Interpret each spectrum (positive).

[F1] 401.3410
111.117   4.61 <C8H15+> | 121.065   4.24 <C8H9O+> | 125.133   5.77 <C9H17+> |
137.059   100.00 <C8H9O2+> | 138.063   7.77 | 149.096   2.77 |
151.075   2.83 | 163.074   9.63 <C10H11O2+> | 164.078   2.19 |
166.088   2.19 | 177.091   36.87 <C11H13O2+> | 178.098   4.83 |
191.107   11.88 <C12H15O2+> | 193.121   4.19 <C12H17O2+> | 195.208   2.44 |
275.200   3.38 | 277.215   2.50 | 291.231   3.11 |
319.259   3.50 | 381.312   2.02 | 401.342   16.50 <precursor>
Best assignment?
The ion is C27H45O2+. Class: Prenol lipids. Retention 10.3 min.
Possible structures for C27H44O2 [M+H]+ (probability): CC(=CCCC1(C)CCc2cc(O)cc(C)c2O1)CCCC(C)CCCC(C)C 0.30; other 0.70

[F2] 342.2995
93.070   2.54 | 109.100   3.61 | 121.104   2.50 |
135.120   4.02 | 252.269   12.76 <C17H34N+> | 253.274   3.10 |
264.215   2.13 | 264.268   100.00 <C18H34N+> | 265.272   15.54 |
282.284   4.53 | 294.273   5.83 | 306.279   19.19 <C20H36NO+> |
307.285   5.64 | 324.289   34.72 <C20H38NO2+> | 325.293   8.92
Annotation?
[M+H]+ of Cer 20:1;O2, C20H39NO3. Retention 8.3 min.

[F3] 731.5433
337.205   2.99 | 374.259   16.32 | 374.760   7.88 |
377.266   100.00 <C21H38NaO4+> | 378.269   23.00 | 379.272   2.76 |
551.398   6.35 | 551.898   4.78 | 552.401   2.03
Identity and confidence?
[2M+Na]+ of MG 18:2, C21H38O4. This ion alone may not settle the call. Retention 9.0 min.

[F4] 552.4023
104.106   30.59 <C5H14NO+> | 124.998   5.05 | 142.025   12.19 |
177.056   8.23 | 184.073   98.58 <C5H15NO4P+> | 185.086   3.34 |
229.052   3.88 | 369.341   3.57 | 405.208   4.58 |
406.209   4.35 | 410.257   4.58 | 419.187   4.50 |
419.221   5.28 | 420.241   3.81 | 421.244   7.07 |
433.204   11.10 | 434.249   3.57 | 436.237   4.89 |
447.215   6.13 | 461.206   4.81 | 462.191   3.96 |
462.244   3.96 | 463.202   4.74 | 464.223   3.88 |
480.252   3.49 | 481.245   3.65 | 493.262   6.99 |
521.254   16.69 | 522.260   5.98 | 527.001   6.60 |
533.262   6.91 | 535.270   3.88 | 536.992   11.72 |
549.247   62.26 | 550.256   56.74 | 552.401   100.00 <precursor>
Annotation?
lysophosphatidylcholine; LPC 20:0; C28H58NO7P; [M+H]+. Branching and the place of the chain on the backbone are not determined. Retention 9.4 min.

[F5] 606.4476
86.099   4.66 | 95.043   3.65 | 104.107   37.79 <C5H14NO+> |
124.999   3.78 | 138.057   4.66 | 165.090   3.90 <C10H13O2+> |
166.064   4.79 <C12H8N+> | 171.003   4.16 | 184.074   94.58 <C5H15NO4P+> |
185.078   6.30 | 204.084   14.99 | 215.186   4.53 |
224.034   3.78 | 258.119   6.17 | 263.156   4.79 |
278.246   3.40 | 316.903   4.16 | 321.204   8.94 |
339.809   3.40 | 357.169   4.03 | 378.322   3.53 |
412.174   3.65 | 419.234   3.40 | 513.362   3.78 |
533.256   5.67 | 536.273   3.78 | 561.410   3.78 |
563.152   3.78 | 588.441   5.42 | 589.416   7.06 |
589.603   3.90 | 603.365   13.10 | 603.464   6.42 |
604.391   7.81 | 604.478   11.46 | 606.448   100.00 <precursor>
Identity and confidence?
Lipid: LPC 24:1 (C32H64NO7P, [M+H]+). Double-bond position and branching are not determined. Retention 10.5 min.

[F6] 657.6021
135.117   2.04 | 149.134   3.12 | 247.242   11.69 <C18H31+> |
248.240   3.42 | 265.252   12.92 <C18H33O+> | 311.295   100.00 <C20H39O2+> |
312.299   18.10 | 313.304   2.90 | 329.301   4.26
What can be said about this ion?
The ion is C40H81O6+. Class: Fatty Acyls. This ion alone may not settle the call. Retention 10.4 min.

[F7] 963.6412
109.105   3.85 | 109.859   3.48 | 145.999   4.10 <C4H5NO3P+> |
235.035   3.60 | 254.199   3.48 | 268.276   4.22 |
309.804   3.11 | 310.311   8.20 <C20H40NO+> | 311.321   3.23 |
341.305   53.27 <C21H41O3+> | 342.311   21.86 | 343.132   3.23 |
368.084   4.35 | 373.700   4.47 | 397.143   3.35 |
401.235   3.11 | 421.271   3.98 | 460.353   3.85 |
464.318   13.42 | 479.289   4.47 | 482.264   4.22 |
482.323   100.00 <C23H49NO7P+> | 483.323   27.95 | 484.338   4.85 <C23H51NO7P+> |
489.748   3.11 | 499.315   4.10 | 501.794   4.35 |
522.281   4.60 | 523.341   3.23 | 526.319   5.96 |
580.681   3.11 | 581.688   4.72 | 627.146   3.35 |
632.381   4.47 | 817.190   3.35 | 963.633   18.51 <precursor>
What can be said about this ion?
The ion is C46H97N2O14P2+. Class: Glycerophospholipids. Retention 8.4 min.

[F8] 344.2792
76.040   66.94 <C2H6NO2+> | 79.052   5.76 | 95.088   8.74 |
97.089   4.69 | 98.068   11.51 | 107.086   6.61 <C8H11+> |
112.122   8.95 | 123.043   6.18 <C7H7O2+> | 135.114   20.68 |
139.108   6.40 | 149.136   4.69 | 153.124   4.69 |
163.147   10.02 | 177.074   8.10 | 183.136   4.90 |
223.003   4.90 | 233.223   5.97 | 251.218   5.97 |
251.239   8.10 | 252.271   14.28 | 253.273   9.81 |
264.268   100.00 <C18H34N+> | 265.266   16.42 | 282.273   6.40 |
294.280   19.82 | 303.216   7.46 | 306.245   5.76 |
306.276   18.76 | 322.182   6.18 | 324.291   48.19 |
325.295   20.47 | 326.269   86.77 <C19H36NO3+> | 327.198   5.76 |
327.273   8.31 | 335.192   8.10 | 344.279   56.74 <precursor>
Identity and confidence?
The ion is C19H38NO4+. Retention 8.2 min.

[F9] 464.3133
83.083   0.65 | 84.080   0.75 | 95.084   0.77 |
98.983   0.79 | 142.025   2.10 <C2H9NO4P+> | 155.010   1.32 <C3H8O5P+> |
165.094   0.55 | 173.019   2.43 | 189.128   1.20 <C13H17O+> |
198.049   1.92 | 203.184   0.73 | 292.299   25.56 <C20H38N+> |
293.302   6.09 | 310.311   7.50 | 311.312   1.86 |
312.318   0.99 | 313.272   1.56 | 327.288   1.94 <C20H39O3+> |
328.295   0.61 | 388.853   0.53 | 390.277   3.19 <C20H41NO4P+> |
391.279   1.04 | 391.339   0.57 | 421.274   1.34 |
427.354   0.64 | 446.262   0.80 | 446.303   4.35 <C23H45NO5P+> |
447.304   1.07 | 448.320   0.55 | 450.291   0.56 |
462.395   0.63 | 464.314   100.00 <precursor>
Best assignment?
Ion C23H47NO6P+, likely [M+H]+ of C23H46NO6P; structure open. Class: Glycerophospholipids. Retention 7.9 min.
Possible structures for C23H46NO6P [M+H]+ (probability): CCCCCC=CCC=CCCCCCCCCNCCOP(=O)(O)OCC(O)CO (in silico) 0.14; other 0.86

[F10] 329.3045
81.070   9.75 <C6H9+> | 83.086   9.34 <C6H11+> | 93.068   2.19 |
95.084   4.64 | 97.065   3.09 | 97.101   15.36 <C7H13+> |
107.087   3.60 | 109.099   5.11 | 111.080   4.03 <C7H11O+> |
111.117   5.82 <C8H15+> | 121.101   6.99 <C9H13+> | 123.116   3.23 |
125.096   3.23 | 125.132   2.72 | 127.111   2.66 |
135.116   10.62 <C10H15+> | 136.122   2.62 | 139.114   4.07 |
143.106   3.09 | 149.133   11.70 <C11H17+> | 151.149   2.82 |
157.122   2.96 | 163.148   7.33 <C12H19+> | 165.164   3.06 |
167.145   2.22 | 177.162   5.85 | 181.157   2.39 |
191.179   2.62 | 195.174   2.55 | 199.174   2.55 |
247.240   18.76 | 248.249   5.08 | 265.251   30.93 |
266.255   6.65 | 311.295   100.00 <C20H39O2+> | 312.297   23.10
Best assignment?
Ion C20H41O3+, likely [M+H]+ of C20H40O3; structure open. Class: Fatty Acyls. Retention 10.4 min.
Possible structures for C20H40O3 [M+H]+ (probability): ethyl 12-hydroxyoctadecanoate, CCCCCCC(O)CCCCCCCCCCC(=O)OCC 0.09; ethyl 10-hydroxyoctadecanoate, CCCCCCCCC(O)CCCCCCCCC(=O)OCC 0.07; ethyl 9-hydroxyoctadecanoate, CCCCCCCCCC(O)CCCCCCCC(=O)OCC 0.06; other 0.78

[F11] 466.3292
97.066   0.94 | 126.858   1.03 | 142.027   2.78 |
155.010   2.13 <C3H8O5P+> | 161.134   0.92 | 165.094   0.89 |
166.159   1.00 | 167.101   0.77 | 182.087   0.89 |
197.990   1.15 | 203.121   0.80 | 203.149   0.83 |
219.782   0.89 | 233.130   0.77 | 279.217   0.83 |
294.116   1.03 | 294.315   31.57 <C20H40N+> | 295.319   4.69 |
301.177   0.80 | 311.187   1.51 | 312.325   11.31 <C20H42NO+> |
367.261   1.57 <C18H40O5P+> | 392.291   2.39 <C20H43NO4P+> | 393.298   1.30 |
412.766   0.83 | 423.288   2.10 <C21H44O6P+> | 425.306   1.24 |
429.381   1.51 | 446.203   1.21 | 448.321   3.60 |
449.327   1.03 | 450.220   0.80 | 463.247   0.89 |
463.311   0.83 | 464.384   1.09 | 466.329   100.00 <precursor>
Identity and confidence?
Ion C23H49NO6P+, likely [M+H]+ of C23H48NO6P; structure open. Class: Glycerophospholipids. Retention 8.7 min.
Possible structures for C23H48NO6P [M+H]+ (probability): CCCCCCCCC=CCCCCCCCCNCCOP(=O)(O)OCC(O)CO (in silico) 0.09; other 0.91

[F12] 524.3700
86.098   2.24 | 104.106   2.55 | 125.003   2.55 |
157.085   2.47 | 180.134   2.24 | 183.111   3.16 |
184.072   100.00 <C9H12O4+•> | 185.083   2.55 | 186.079   2.08 |
203.054   2.31 | 217.027   2.01 | 247.237   2.24 |
249.265   2.39 | 256.050   2.47 | 333.184   2.62 |
339.285   6.79 | 351.289   4.40 | 359.318   2.31 |
374.258   2.78 | 377.192   2.08 | 403.738   2.47 |
421.265   3.39 | 443.316   4.79 | 461.329   2.39 |
481.352   3.55 | 492.286   2.16 | 506.286   2.47 |
506.368   3.63 | 506.410   2.01 | 511.302   3.24 |
521.321   3.24 | 522.276   3.70 | 522.342   2.62 |
524.371   28.47 <precursor>
Which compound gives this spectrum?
lysophosphatidylcholine; LPC 18:0; C26H54NO7P; [M+H]+. Retention 8.3 min.

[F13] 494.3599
98.985   2.82 <H4O4P+> | 111.118   0.88 | 142.026   2.84 <C2H9NO4P+> |
155.010   7.97 <C3H8O5P+> | 173.022   3.07 <C3H10O6P+> | 199.059   0.76 |
229.046   3.78 | 322.347   31.54 <C22H44N+> | 323.347   8.67 |
324.351   2.10 | 340.315   1.11 | 340.355   7.50 |
340.661   0.74 | 341.365   2.12 | 361.300   1.07 |
420.326   3.15 | 423.290   1.41 | 439.345   0.69 |
451.323   2.42 | 453.334   1.96 <C23H50O6P+> | 454.338   1.93 |
476.344   4.23 | 477.357   2.12 | 478.356   1.30 |
491.486   0.65 | 494.362   100.00 <precursor>
What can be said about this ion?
[M+H]+ of LPE O-20:1, C25H52NO6P. Retention 9.6 min.

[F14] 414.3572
83.085   7.12 <C6H11+> | 109.102   3.07 | 119.088   4.89 |
130.086   5.17 <C6H12NO2+> | 132.093   3.35 | 143.087   3.35 |
145.100   3.91 | 147.115   3.77 | 155.079   4.05 |
161.129   3.49 | 168.062   3.07 | 174.808   4.47 |
197.086   3.49 | 218.199   4.05 | 227.088   3.35 |
231.084   5.59 | 265.174   3.35 | 266.254   4.33 |
266.285   100.00 <C18H36N+> | 267.288   24.87 | 273.044   3.63 |
275.265   3.21 | 284.295   23.88 <C18H38NO+> | 285.297   7.40 |
311.248   5.03 | 315.219   3.21 | 326.308   4.05 |
329.144   3.63 | 343.193   3.91 | 344.325   3.77 |
354.298   3.63 | 354.336   44.97 <C22H44NO2+> | 355.135   3.63 |
396.346   5.73 <C24H46NO3+> | 397.332   3.63 | 414.358   99.02 <precursor>
What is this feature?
The ion is C24H48NO4+. Retention 9.0 min.

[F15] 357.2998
79.057   2.13 | 81.071   9.24 <C6H9+> | 83.086   7.58 <C6H11+> |
85.098   2.86 | 95.085   17.49 <C7H11+> | 97.066   4.72 <C6H9O+> |
97.101   7.45 <C7H13+> | 107.087   2.06 | 109.103   9.77 |
111.116   6.65 <C8H15+> | 121.099   13.64 | 123.111   3.32 |
125.131   4.79 | 135.116   16.36 <C10H15+> | 143.148   2.93 |
149.134   6.85 | 151.156   4.65 | 155.177   2.46 |
161.045   2.06 | 177.166   3.19 | 179.175   2.59 |
213.186   2.99 | 247.240   32.32 | 248.245   7.24 |
265.252   100.00 <C18H33O+> | 266.254   17.88 | 268.199   2.19 |
283.263   14.89 <C18H35O2+> | 291.093   2.66 | 301.272   3.86 |
339.226   2.53 | 339.289   87.74 <C21H39O3+> | 340.290   18.21 |
355.263   2.33 | 355.328   2.66 | 357.298   22.01 <precursor>
Identity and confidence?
Ion C21H41O4+, likely [M+H]+ of C21H40O4; structure open. Class: Glycerolipids. Retention 9.7 min.

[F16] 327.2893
81.071   25.59 <C6H9+> | 83.085   42.68 <C6H11+> | 95.085   30.59 <C7H11+> |
97.064   12.15 <C6H9O+> | 97.101   61.28 <C7H13+> | 107.085   10.89 <C8H11+> |
109.101   22.66 <C8H13+> | 111.117   27.15 <C8H15+> | 119.085   16.47 <C9H11+> |
121.102   16.74 <C9H13+> | 123.116   19.34 <C9H15+> | 125.133   20.00 <C9H17+> |
133.101   19.42 <C10H13+> | 135.117   24.28 <C10H15+> | 137.097   13.23 <C9H13O+> |
139.110   12.57 | 139.147   12.12 | 147.116   19.15 <C11H15+> |
149.132   17.42 <C11H17+> | 153.126   11.35 | 161.133   17.42 <C12H17+> |
163.147   21.44 <C12H19+> | 165.128   19.46 <C11H17O+> | 167.142   15.44 <C11H19O+> |
175.148   14.31 <C13H19+> | 179.143   17.57 <C12H19O+> | 181.158   16.35 <C12H21O+> |
189.164   11.94 | 245.226   67.77 <C18H29+> | 246.231   11.13 |
263.237   100.00 <C18H31O+> | 264.242   20.41 | 281.247   97.22 <C18H33O2+> |
282.252   21.94 | 309.279   12.03 <C20H37O2+> | 327.290   39.58 <precursor>
Identity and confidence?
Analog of FA 18:2 ethyl ester; mass difference +18.0106, +H2O. That gives C20H39O3+. Most simply water added: a hydrated form, or a less dehydrated ion of the same compound, position undetermined. The formula is firmer than the structure. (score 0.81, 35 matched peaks). Retention 9.6 min.

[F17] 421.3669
123.043   81.79 <C7H7O2+> | 124.048   5.98 | 137.060   12.04 <C8H9O2+> |
138.063   3.37 | 151.074   2.55 | 153.076   2.89 |
163.075   4.20 <C10H11O2+> | 177.091   10.46 <C11H13O2+> | 183.046   5.09 |
191.113   7.15 | 193.115   3.78 | 211.952   2.20 |
240.031   2.34 | 249.184   2.89 | 319.259   2.20 |
343.317   2.75 | 347.281   2.41 | 375.286   11.21 |
389.200   2.13 | 401.347   2.41 | 403.358   100.00 <C27H47O2+> |
404.359   22.63 | 405.367   3.37 | 419.347   5.71
What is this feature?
Ion C27H49O3+, likely [M+H]+ of C27H48O3; structure open. Retention 10.5 min.

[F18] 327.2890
81.070   13.29 <C6H9+> | 83.087   4.20 | 95.086   10.01 <C7H11+> |
97.100   5.51 | 107.085   4.60 <C8H11+> | 109.102   10.72 |
111.115   6.02 | 119.086   4.90 <C9H11+> | 123.118   12.13 <C9H15+> |
125.126   5.61 | 127.110   3.84 | 133.101   5.41 <C10H13+> |
137.097   2.22 | 141.127   43.12 <C9H17O+> | 142.128   7.13 |
147.121   4.14 | 161.128   6.07 | 165.125   2.73 |
165.161   2.38 | 169.005   2.12 | 169.157   4.45 |
179.142   2.43 | 179.179   2.48 | 193.157   4.80 |
194.162   2.73 | 245.226   5.56 <C18H29+> | 251.295   2.93 |
253.251   8.80 | 254.255   2.02 | 263.239   6.93 |
281.247   16.03 <C18H33O2+> | 282.256   3.23 | 299.258   100.00 <C18H35O3+> |
300.263   14.21 | 327.289   20.07 <precursor>
Best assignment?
Ion C20H39O3+, likely [M+H]+ of C20H38O3; structure open. Retention 10.6 min.
Possible structures for C20H38O3 [M+H]+ (probability): ethyl 10-oxooctadecanoate, CCCCCCCCC(=O)CCCCCCCCC(=O)OCC 0.25; other 0.75

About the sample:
Species: Mus musculus
Mass spectrometer: Bruker impact HD (Q-TOF)
Preparation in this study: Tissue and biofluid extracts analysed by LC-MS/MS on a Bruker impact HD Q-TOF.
Time: embryonic day 17.5
Title: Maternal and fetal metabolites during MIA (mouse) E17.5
